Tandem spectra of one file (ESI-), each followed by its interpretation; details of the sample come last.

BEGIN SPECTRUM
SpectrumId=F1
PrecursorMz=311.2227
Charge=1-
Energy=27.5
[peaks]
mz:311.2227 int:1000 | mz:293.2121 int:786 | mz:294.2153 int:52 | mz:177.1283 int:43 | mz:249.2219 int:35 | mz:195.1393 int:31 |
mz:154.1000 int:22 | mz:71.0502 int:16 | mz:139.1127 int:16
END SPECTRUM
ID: The ion is C18H31O4-. Class: Fatty Acyls.
Fragment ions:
- 177.1283 = C12H17O- (loss of C6H14O3)
- 249.2219 = C17H29O- (loss of CH2O3)
- 293.2121 = C18H29O3- (loss of H2O)
- 311.2227 = precursor

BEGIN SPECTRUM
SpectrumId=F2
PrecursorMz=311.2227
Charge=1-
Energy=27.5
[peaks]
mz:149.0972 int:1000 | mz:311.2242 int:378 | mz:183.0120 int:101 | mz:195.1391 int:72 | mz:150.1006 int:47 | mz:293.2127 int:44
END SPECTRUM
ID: The ion is C18H31O4-.
Fragment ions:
- 149.0972 = C10H13O- (loss of C8H18O3)
- 195.1391 = C12H19O2- (loss of C6H12O2)
- 293.2127 = C18H29O3- (loss of H2O)
- 311.2242 = precursor

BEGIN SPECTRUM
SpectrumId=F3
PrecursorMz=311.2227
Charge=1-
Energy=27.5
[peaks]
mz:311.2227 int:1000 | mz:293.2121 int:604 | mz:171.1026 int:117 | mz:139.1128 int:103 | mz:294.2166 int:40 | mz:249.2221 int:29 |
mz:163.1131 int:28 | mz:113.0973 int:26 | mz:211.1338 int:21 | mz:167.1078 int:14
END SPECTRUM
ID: The ion is C18H31O4-. Class: Fatty Acyls.
Fragment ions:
- 113.0973 = C7H13O- (loss of C11H18O3)
- 139.1128 = C9H15O- (loss of C9H16O3)
- 163.1131 = C11H15O- (loss of C7H16O3)
- 171.1026 = C9H15O3- (loss of C9H16O)
- 249.2221 = C17H29O- (loss of CH2O3)
- 293.2121 = C18H29O3- (loss of H2O)
- 311.2227 = precursor

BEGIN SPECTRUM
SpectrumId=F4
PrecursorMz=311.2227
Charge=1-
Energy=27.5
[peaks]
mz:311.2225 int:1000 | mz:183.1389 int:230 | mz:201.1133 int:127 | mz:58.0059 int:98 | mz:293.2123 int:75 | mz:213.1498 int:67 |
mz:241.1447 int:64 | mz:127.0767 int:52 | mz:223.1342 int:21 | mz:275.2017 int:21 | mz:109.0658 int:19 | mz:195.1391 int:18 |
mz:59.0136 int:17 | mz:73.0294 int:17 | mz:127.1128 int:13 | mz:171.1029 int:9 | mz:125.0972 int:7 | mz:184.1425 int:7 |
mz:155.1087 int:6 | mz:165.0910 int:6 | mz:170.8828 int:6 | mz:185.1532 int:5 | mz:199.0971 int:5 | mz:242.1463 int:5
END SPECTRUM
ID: The ion is C18H31O4-. Class: Fatty Acyls.
Fragment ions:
- 59.0136 = C2H3O2-
- 73.0294 = C3H5O2-
- 109.0658 = C7H9O-
- 127.0767 = C7H11O2- (loss of C11H20O2)
- 127.1128 = C8H15O- (loss of C10H16O3)
- 183.1389 = C11H19O2- (loss of C7H12O2)
- 195.1391 = C12H19O2- (loss of C6H12O2)
- 201.1133 = C10H17O4- (loss of C8H14)
- 213.1498 = C12H21O3- (loss of C6H10O)
- 223.1342 = C13H19O3- (loss of C5H12O)
- 241.1447 = C13H21O4- (loss of C5H10)
- 275.2017 = C18H27O2- (loss of 2 H2O)
- 293.2123 = C18H29O3- (loss of H2O)
- 311.2225 = precursor

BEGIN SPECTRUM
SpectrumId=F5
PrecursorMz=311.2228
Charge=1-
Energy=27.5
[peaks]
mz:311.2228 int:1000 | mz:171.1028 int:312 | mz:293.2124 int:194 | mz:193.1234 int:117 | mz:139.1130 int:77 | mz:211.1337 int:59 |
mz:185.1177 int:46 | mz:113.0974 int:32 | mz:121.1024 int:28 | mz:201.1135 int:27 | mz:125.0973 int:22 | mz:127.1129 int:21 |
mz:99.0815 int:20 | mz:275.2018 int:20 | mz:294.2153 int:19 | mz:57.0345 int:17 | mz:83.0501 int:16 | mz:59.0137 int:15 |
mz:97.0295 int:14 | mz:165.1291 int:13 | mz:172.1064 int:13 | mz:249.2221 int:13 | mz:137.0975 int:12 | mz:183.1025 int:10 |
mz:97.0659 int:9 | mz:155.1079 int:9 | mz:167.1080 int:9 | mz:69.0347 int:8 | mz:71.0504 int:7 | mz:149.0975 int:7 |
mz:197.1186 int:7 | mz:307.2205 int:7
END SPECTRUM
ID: The ion is C18H31O4-. Class: Fatty Acyls.
Fragment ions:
- 57.0345 = C3H5O-
- 59.0137 = C2H3O2-
- 83.0501 = C5H7O-
- 97.0295 = C5H5O2-
- 99.0815 = C6H11O-
- 113.0974 = C7H13O- (loss of C11H18O3)
- 121.1024 = C9H13- (loss of C9H18O4)
- 125.0973 = C8H13O- (loss of C10H18O3)
- 127.1129 = C8H15O- (loss of C10H16O3)
- 139.1130 = C9H15O- (loss of C9H16O3)
- 165.1291 = C11H17O- (loss of C7H14O3)
- 171.1028 = C9H15O3- (loss of C9H16O)
- 185.1177 = C10H17O3- (loss of C8H14O)
- 193.1234 = C12H17O2- (loss of C6H14O2)
- 201.1135 = C10H17O4- (loss of C8H14)
- 211.1337 = C12H19O3- (loss of C6H12O)
- 249.2221 = C17H29O- (loss of CH2O3)
- 275.2018 = C18H27O2- (loss of 2 H2O)
- 293.2124 = C18H29O3- (loss of H2O)
- 311.2228 = precursor

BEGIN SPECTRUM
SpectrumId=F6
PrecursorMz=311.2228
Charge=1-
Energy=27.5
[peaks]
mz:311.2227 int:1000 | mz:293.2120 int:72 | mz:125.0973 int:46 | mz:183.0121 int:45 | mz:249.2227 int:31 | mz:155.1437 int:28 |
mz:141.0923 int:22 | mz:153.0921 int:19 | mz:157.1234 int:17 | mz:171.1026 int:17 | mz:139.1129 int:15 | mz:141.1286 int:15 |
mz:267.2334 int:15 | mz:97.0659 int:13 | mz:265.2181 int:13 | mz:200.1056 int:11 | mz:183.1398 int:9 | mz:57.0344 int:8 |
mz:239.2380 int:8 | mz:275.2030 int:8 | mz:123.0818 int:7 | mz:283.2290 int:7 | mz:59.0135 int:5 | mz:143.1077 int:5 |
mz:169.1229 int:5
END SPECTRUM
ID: The ion is C18H31O4-. Class: Fatty Acyls.
Fragment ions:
- 57.0344 = C3H5O-
- 59.0135 = C2H3O2-
- 97.0659 = C6H9O-
- 123.0818 = C8H11O- (loss of C10H20O3)
- 125.0973 = C8H13O- (loss of C10H18O3)
- 139.1129 = C9H15O- (loss of C9H16O3)
- 141.0923 = C8H13O2- (loss of C10H18O2)
- 141.1286 = C9H17O- (loss of C9H14O3)
- 143.1077 = C8H15O2- (loss of C10H16O2)
- 153.0921 = C9H13O2- (loss of C9H18O2)
- 155.1437 = C10H19O- (loss of C8H12O3)
- 157.1234 = C9H17O2- (loss of C9H14O2)
- 169.1229 = C10H17O2- (loss of C8H14O2)
- 171.1026 = C9H15O3- (loss of C9H16O)
- 183.1398 = C11H19O2- (loss of C7H12O2)
- 239.2380 = C16H31O- (loss of C2O3)
- 249.2227 = C17H29O- (loss of CH2O3)
- 265.2181 = C17H29O2- (loss of CH2O2)
- 267.2334 = C17H31O2- (loss of CO2)
- 283.2290 = C17H31O3- (loss of CO)
- 293.2120 = C18H29O3- (loss of H2O)
- 311.2227 = precursor

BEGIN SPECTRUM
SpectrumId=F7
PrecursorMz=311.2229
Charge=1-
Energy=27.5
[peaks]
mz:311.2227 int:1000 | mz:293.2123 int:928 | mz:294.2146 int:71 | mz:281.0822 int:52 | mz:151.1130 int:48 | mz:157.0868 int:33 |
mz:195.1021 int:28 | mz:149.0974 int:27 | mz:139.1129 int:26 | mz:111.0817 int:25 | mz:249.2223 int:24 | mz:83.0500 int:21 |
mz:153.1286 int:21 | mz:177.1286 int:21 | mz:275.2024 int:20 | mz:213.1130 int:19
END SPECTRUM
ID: The ion is C18H31O4-. Class: Fatty Acyls.
Fragment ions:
- 151.1130 = C10H15O- (loss of C8H16O3)
- 293.2123 = C18H29O3- (loss of H2O)
- 311.2227 = precursor

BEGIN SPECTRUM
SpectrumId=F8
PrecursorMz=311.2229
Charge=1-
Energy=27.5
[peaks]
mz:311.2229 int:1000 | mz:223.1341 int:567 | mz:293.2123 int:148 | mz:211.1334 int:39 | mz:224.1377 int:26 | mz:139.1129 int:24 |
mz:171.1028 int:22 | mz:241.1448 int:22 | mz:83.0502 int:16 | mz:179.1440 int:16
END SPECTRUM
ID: The ion is C18H31O4-.
Fragment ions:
- 139.1129 = C9H15O- (loss of C9H16O3)
- 211.1334 = C12H19O3- (loss of C6H12O)
- 223.1341 = C13H19O3- (loss of C5H12O)
- 293.2123 = C18H29O3- (loss of H2O)
- 311.2229 = precursor

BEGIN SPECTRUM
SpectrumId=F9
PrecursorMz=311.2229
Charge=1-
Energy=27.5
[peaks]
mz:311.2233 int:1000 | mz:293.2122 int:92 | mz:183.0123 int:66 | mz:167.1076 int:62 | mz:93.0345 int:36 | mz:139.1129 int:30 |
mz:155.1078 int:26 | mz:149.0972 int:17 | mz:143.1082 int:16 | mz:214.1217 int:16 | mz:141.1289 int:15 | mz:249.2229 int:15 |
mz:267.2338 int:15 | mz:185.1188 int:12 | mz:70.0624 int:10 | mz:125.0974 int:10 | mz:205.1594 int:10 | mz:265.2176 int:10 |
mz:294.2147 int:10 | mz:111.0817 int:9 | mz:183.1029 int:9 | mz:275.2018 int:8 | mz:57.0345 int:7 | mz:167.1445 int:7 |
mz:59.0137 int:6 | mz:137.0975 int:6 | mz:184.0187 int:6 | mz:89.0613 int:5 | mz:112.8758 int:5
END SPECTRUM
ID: The ion is C18H31O4-.
Fragment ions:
- 57.0345 = C3H5O-
- 59.0137 = C2H3O2-
- 93.0345 = C6H5O-
- 111.0817 = C7H11O-
- 125.0974 = C8H13O- (loss of C10H18O3)
- 137.0975 = C9H13O- (loss of C9H18O3)
- 139.1129 = C9H15O- (loss of C9H16O3)
- 141.1289 = C9H17O- (loss of C9H14O3)
- 143.1082 = C8H15O2- (loss of C10H16O2)
- 149.0972 = C10H13O- (loss of C8H18O3)
- 155.1078 = C9H15O2- (loss of C9H16O2)
- 167.1076 = C10H15O2- (loss of C8H16O2)
- 167.1445 = C11H19O- (loss of C7H12O3)
- 183.1029 = C10H15O3- (loss of C8H16O)
- 185.1188 = C10H17O3- (loss of C8H14O)
- 205.1594 = C14H21O- (loss of C4H10O3)
- 249.2229 = C17H29O- (loss of CH2O3)
- 265.2176 = C17H29O2- (loss of CH2O2)
- 267.2338 = C17H31O2- (loss of CO2)
- 275.2018 = C18H27O2- (loss of 2 H2O)
- 293.2122 = C18H29O3- (loss of H2O)
- 311.2233 = precursor

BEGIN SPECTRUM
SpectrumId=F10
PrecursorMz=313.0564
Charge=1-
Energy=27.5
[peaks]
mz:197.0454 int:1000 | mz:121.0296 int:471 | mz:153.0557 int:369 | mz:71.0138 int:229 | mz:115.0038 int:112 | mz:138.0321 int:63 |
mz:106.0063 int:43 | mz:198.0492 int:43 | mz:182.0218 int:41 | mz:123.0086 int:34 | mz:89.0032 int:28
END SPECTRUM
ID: C13H13O9-; most likely C13H14O9 as [M-H]-. No structure assigned. Class: Benzene and substituted derivatives.
Fragment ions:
- 71.0138 = C3H3O2-
- 115.0038 = C4H3O4- (loss of C9H10O5)
- 121.0296 = C7H5O2- (loss of C6H8O7)
- 153.0557 = C8H9O3- (loss of C5H4O6)
- 197.0454 = C9H9O5- (loss of C4H4O4)
Structure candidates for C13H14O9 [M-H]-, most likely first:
- COc1cc(C(=O)OC(CC(=O)O)C(=O)O)cc(OC)c1O (in silico) 0.22
- something else 0.78

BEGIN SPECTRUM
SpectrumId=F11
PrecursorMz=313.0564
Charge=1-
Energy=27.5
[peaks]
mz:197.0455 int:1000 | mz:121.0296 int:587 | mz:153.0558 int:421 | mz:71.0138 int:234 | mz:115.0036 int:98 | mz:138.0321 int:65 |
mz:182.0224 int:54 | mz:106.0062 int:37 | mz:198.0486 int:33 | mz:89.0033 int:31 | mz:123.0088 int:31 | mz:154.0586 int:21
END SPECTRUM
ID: C13H13O9-; most likely C13H14O9 as [M-H]-. No structure assigned. Class: Benzene and substituted derivatives.
Fragment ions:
- 71.0138 = C3H3O2-
- 115.0036 = C4H3O4- (loss of C9H10O5)
- 121.0296 = C7H5O2- (loss of C6H8O7)
- 153.0558 = C8H9O3- (loss of C5H4O6)
- 197.0455 = C9H9O5- (loss of C4H4O4)
Structure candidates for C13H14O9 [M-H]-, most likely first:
- COc1cc(C(=O)OC(CC(=O)O)C(=O)O)cc(OC)c1O (in silico) 0.22
- something else 0.78

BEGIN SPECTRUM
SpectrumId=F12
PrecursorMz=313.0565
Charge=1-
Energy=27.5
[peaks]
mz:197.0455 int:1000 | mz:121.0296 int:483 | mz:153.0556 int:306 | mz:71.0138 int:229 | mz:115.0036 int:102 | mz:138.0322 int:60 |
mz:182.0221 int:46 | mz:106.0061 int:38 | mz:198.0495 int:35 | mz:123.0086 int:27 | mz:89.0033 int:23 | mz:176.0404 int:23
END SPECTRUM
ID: C13H13O9-; most likely C13H14O9 as [M-H]-. No structure assigned. Class: Benzene and substituted derivatives.
Fragment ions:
- 71.0138 = C3H3O2-
- 115.0036 = C4H3O4- (loss of C9H10O5)
- 121.0296 = C7H5O2- (loss of C6H8O7)
- 153.0556 = C8H9O3- (loss of C5H4O6)
- 197.0455 = C9H9O5- (loss of C4H4O4)
Structure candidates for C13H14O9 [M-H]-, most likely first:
- COc1cc(C(=O)OC(CC(=O)O)C(=O)O)cc(OC)c1O (in silico) 0.22
- something else 0.78

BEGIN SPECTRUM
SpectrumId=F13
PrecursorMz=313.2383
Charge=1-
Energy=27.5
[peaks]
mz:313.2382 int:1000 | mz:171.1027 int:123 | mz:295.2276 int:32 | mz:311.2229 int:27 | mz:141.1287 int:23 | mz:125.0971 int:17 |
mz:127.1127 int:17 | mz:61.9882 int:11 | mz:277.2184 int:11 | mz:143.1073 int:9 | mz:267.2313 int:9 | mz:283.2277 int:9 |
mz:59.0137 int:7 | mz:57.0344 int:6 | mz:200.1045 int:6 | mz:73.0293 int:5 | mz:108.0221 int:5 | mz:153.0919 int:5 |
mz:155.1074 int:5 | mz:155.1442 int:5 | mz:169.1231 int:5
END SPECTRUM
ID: The ion is C18H33O4-. Class: Fatty Acyls.
Fragment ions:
- 57.0344 = C3H5O-
- 59.0137 = C2H3O2-
- 73.0293 = C3H5O2-
- 125.0971 = C8H13O- (loss of C10H20O3)
- 127.1127 = C8H15O- (loss of C10H18O3)
- 141.1287 = C9H17O- (loss of C9H16O3)
- 143.1073 = C8H15O2- (loss of C10H18O2)
- 153.0919 = C9H13O2- (loss of C9H20O2)
- 155.1074 = C9H15O2- (loss of C9H18O2)
- 155.1442 = C10H19O- (loss of C8H14O3)
- 169.1231 = C10H17O2- (loss of C8H16O2)
- 171.1027 = C9H15O3- (loss of C9H18O)
- 277.2184 = C18H29O2- (loss of 2 H2O)
- 283.2277 = C17H31O3- (loss of CH2O)
- 295.2276 = C18H31O3- (loss of H2O)
- 313.2382 = precursor

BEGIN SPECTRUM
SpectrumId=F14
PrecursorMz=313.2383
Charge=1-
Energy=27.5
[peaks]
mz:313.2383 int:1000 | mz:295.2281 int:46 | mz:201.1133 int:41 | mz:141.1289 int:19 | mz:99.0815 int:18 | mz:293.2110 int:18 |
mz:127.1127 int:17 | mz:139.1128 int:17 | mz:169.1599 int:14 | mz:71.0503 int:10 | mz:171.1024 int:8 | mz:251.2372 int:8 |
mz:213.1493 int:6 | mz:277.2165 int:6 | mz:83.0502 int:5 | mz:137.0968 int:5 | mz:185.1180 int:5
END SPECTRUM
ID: The ion is C18H33O4-. Class: Fatty Acyls.
Fragment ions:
- 71.0503 = C4H7O-
- 83.0502 = C5H7O-
- 99.0815 = C6H11O-
- 127.1127 = C8H15O- (loss of C10H18O3)
- 137.0968 = C9H13O- (loss of C9H20O3)
- 139.1128 = C9H15O- (loss of C9H18O3)
- 141.1289 = C9H17O- (loss of C9H16O3)
- 169.1599 = C11H21O- (loss of C7H12O3)
- 171.1024 = C9H15O3- (loss of C9H18O)
- 185.1180 = C10H17O3- (loss of C8H16O)
- 201.1133 = C10H17O4- (loss of C8H16)
- 213.1493 = C12H21O3- (loss of C6H12O)
- 251.2372 = C17H31O- (loss of CH2O3)
- 277.2165 = C18H29O2- (loss of 2 H2O)
- 295.2281 = C18H31O3- (loss of H2O)
- 313.2383 = precursor

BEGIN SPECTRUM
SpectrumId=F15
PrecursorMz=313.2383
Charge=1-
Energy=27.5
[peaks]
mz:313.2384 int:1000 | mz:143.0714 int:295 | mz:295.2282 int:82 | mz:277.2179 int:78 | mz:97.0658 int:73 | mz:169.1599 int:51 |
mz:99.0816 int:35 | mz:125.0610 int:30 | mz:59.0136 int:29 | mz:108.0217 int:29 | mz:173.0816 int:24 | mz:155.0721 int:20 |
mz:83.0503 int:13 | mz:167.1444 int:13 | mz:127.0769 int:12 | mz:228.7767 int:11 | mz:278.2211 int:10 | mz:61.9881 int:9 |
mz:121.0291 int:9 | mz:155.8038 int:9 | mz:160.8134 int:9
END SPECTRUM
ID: The ion is C18H33O4-. Class: Fatty Acyls.
Fragment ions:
- 59.0136 = C2H3O2-
- 83.0503 = C5H7O-
- 97.0658 = C6H9O-
- 99.0816 = C6H11O-
- 125.0610 = C7H9O2- (loss of C11H24O2)
- 127.0769 = C7H11O2- (loss of C11H22O2)
- 143.0714 = C7H11O3- (loss of C11H22O)
- 155.0721 = C8H11O3- (loss of C10H22O)
- 167.1444 = C11H19O- (loss of C7H14O3)
- 169.1599 = C11H21O- (loss of C7H12O3)
- 173.0816 = C8H13O4- (loss of C10H20)
- 277.2179 = C18H29O2- (loss of 2 H2O)
- 295.2282 = C18H31O3- (loss of H2O)
- 313.2384 = precursor

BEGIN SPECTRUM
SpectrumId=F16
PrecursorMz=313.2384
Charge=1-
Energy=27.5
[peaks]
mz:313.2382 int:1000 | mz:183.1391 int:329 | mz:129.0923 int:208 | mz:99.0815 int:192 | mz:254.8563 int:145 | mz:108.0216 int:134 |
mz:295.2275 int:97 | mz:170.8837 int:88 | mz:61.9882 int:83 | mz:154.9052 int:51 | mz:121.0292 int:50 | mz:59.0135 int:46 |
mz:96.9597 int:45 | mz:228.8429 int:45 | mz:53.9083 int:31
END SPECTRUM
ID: The ion is C18H33O4-. Class: Fatty Acyls.
Fragment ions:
- 59.0135 = C2H3O2-
- 99.0815 = C6H11O-
- 108.0216 = C6H4O2-•
- 121.0292 = C7H5O2- (loss of C11H28O2)
- 129.0923 = C7H13O2- (loss of C11H20O2)
- 183.1391 = C11H19O2- (loss of C7H14O2)
- 295.2275 = C18H31O3- (loss of H2O)
- 313.2382 = precursor

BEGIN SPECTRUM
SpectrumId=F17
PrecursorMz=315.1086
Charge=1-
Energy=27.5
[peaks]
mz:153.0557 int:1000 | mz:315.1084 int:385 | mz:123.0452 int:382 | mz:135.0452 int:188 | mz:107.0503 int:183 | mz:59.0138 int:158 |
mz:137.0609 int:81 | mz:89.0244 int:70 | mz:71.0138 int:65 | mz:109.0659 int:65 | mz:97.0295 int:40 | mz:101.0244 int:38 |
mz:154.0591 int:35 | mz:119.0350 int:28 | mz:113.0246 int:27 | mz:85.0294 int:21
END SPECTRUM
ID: C14H19O8-; most likely C14H20O8 as [M-H]-. No structure assigned. Class: Organooxygen compounds.
Fragment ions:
- 59.0138 = C2H3O2-
- 71.0138 = C3H3O2-
- 89.0244 = C3H5O3-
- 97.0295 = C5H5O2-
- 107.0503 = C7H7O-
- 109.0659 = C7H9O-
- 123.0452 = C7H7O2- (loss of C7H12O6)
- 135.0452 = C8H7O2- (loss of C6H12O6)
- 137.0609 = C8H9O2- (loss of C6H10O6)
- 153.0557 = C8H9O3- (loss of C6H10O5)
- 315.1084 = precursor

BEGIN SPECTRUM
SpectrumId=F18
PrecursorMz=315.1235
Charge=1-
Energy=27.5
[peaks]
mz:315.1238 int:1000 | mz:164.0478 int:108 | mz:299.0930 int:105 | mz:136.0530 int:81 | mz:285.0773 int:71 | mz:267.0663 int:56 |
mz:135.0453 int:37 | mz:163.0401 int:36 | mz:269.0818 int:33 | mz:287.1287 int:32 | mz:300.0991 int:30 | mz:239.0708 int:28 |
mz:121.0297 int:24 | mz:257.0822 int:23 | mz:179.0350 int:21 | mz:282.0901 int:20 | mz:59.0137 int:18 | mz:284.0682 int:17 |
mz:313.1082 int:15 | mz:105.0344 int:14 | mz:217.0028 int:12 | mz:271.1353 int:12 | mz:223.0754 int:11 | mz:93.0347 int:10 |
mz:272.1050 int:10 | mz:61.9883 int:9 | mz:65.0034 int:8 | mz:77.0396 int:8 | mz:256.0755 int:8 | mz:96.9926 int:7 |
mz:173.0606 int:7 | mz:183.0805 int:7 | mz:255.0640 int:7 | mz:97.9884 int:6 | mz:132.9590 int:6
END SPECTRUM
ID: C18H19O5-; most likely C18H20O5 as [M-H]-. No structure assigned.
Fragment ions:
- 59.0137 = C2H3O2-
- 65.0034 = C4HO-
- 77.0396 = C6H5-
- 93.0347 = C6H5O-
- 96.9926 = C4HO3-
- 105.0344 = C7H5O-
- 121.0297 = C7H5O2- (loss of C11H14O3)
- 135.0453 = C8H7O2- (loss of C10H12O3)
- 136.0530 = C8H8O2-•
- 163.0401 = C9H7O3- (loss of C9H12O2)
- 164.0478 = C9H8O3-•
- 173.0606 = C11H9O2- (loss of C7H10O3)
- 179.0350 = C9H7O4- (loss of C9H12O)
- 239.0708 = C15H11O3- (loss of C3H8O2)
- 257.0822 = C15H13O4- (loss of C3H6O)
- 267.0663 = C16H11O4- (loss of C2H8O)
- 269.0818 = C16H13O4- (loss of C2H6O)
- 282.0901 = C17H14O4-•
- 285.0773 = C16H13O5- (loss of C2H6)
- 287.1287 = C17H19O4- (loss of CO)
- 299.0930 = C17H15O5- (loss of CH4)
- 315.1238 = precursor

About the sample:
Organism listed for the study: Stemona japonica
Acquired on: Q Exactive
Title: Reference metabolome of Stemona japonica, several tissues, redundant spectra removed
